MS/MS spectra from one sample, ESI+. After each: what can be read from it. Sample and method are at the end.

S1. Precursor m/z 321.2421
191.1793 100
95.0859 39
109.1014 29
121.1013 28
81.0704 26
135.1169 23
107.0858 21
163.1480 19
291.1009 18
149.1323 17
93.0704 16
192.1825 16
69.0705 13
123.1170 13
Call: Ion C20H33O3+, likely [M+H]+ of C20H32O3; structure open. Eluted at 7.8 min.

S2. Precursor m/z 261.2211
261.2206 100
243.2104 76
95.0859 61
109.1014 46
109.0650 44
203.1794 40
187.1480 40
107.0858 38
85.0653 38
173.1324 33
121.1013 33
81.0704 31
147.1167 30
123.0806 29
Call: Ion formula probably C18H29O+. Eluted at 8.2 min.

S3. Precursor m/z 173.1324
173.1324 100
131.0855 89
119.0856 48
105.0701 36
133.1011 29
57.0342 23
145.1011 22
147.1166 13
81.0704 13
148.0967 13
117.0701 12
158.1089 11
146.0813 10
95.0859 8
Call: Composition C13H17+; not identified further. Eluted at 8.1 min.

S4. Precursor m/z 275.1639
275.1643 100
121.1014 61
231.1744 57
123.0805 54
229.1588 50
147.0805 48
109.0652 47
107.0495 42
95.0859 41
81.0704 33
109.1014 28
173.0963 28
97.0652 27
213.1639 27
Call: Composition C17H23O3+; not identified further. Eluted at 7.5 min.
Chance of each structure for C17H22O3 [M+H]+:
0.14 Podocarpic acid, CC1(C(=O)O)CCCC2(C)c3cc(O)ccc3CCC12
0.06 C=C1CCCC2(C)Cc3occ(C)c3C(OC(C)=O)C12
0.80 not listed

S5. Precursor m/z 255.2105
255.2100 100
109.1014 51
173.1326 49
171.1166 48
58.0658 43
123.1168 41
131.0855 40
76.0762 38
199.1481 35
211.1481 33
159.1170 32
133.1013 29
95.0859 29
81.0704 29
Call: Composition C19H27+; not identified further. Eluted at 8.4 min.

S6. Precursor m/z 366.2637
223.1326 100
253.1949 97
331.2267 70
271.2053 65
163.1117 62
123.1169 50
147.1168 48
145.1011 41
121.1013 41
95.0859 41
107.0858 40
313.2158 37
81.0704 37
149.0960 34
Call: Composition C21H36NO4+; not identified further. Eluted at 7.8 min.

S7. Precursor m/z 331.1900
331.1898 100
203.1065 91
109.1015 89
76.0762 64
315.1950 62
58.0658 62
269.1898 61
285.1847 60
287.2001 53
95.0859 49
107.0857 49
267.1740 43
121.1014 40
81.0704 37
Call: Composition C20H27O4+; not identified further. Eluted at 7.9 min.

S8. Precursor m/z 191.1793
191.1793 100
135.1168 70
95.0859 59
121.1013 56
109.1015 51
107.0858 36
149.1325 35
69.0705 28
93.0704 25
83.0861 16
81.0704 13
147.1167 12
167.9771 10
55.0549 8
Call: Composition C14H23+; not identified further. Eluted at 8.2 min.

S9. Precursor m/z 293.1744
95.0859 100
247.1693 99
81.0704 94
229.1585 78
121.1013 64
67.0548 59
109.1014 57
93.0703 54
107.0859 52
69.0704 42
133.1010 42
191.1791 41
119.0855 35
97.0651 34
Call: Composition C17H25O4+; not identified further. Eluted at 8.3 min.

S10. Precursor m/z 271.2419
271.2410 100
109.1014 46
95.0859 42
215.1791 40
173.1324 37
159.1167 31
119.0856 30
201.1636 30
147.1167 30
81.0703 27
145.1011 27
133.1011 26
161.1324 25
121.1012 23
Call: Composition C20H31+; not identified further. Eluted at 7.5 min.

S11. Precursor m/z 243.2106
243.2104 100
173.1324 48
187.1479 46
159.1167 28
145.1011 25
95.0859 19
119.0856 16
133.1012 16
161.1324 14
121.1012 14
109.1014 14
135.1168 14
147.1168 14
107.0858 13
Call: Composition C18H27+; not identified further. Eluted at 8.2 min.

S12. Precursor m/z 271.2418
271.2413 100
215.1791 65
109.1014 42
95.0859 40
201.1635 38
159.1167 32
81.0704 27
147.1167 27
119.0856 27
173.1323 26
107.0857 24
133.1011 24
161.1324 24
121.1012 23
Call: Composition C20H31+; not identified further. Eluted at 8.1 min.

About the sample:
Source given for the study: environmental samples
MS platform: Q Exactive HF
Preparation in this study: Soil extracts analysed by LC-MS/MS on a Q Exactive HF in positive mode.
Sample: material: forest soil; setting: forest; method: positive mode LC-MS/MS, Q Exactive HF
Dataset: Tuebingen Forest Soil Meta-Metabolome
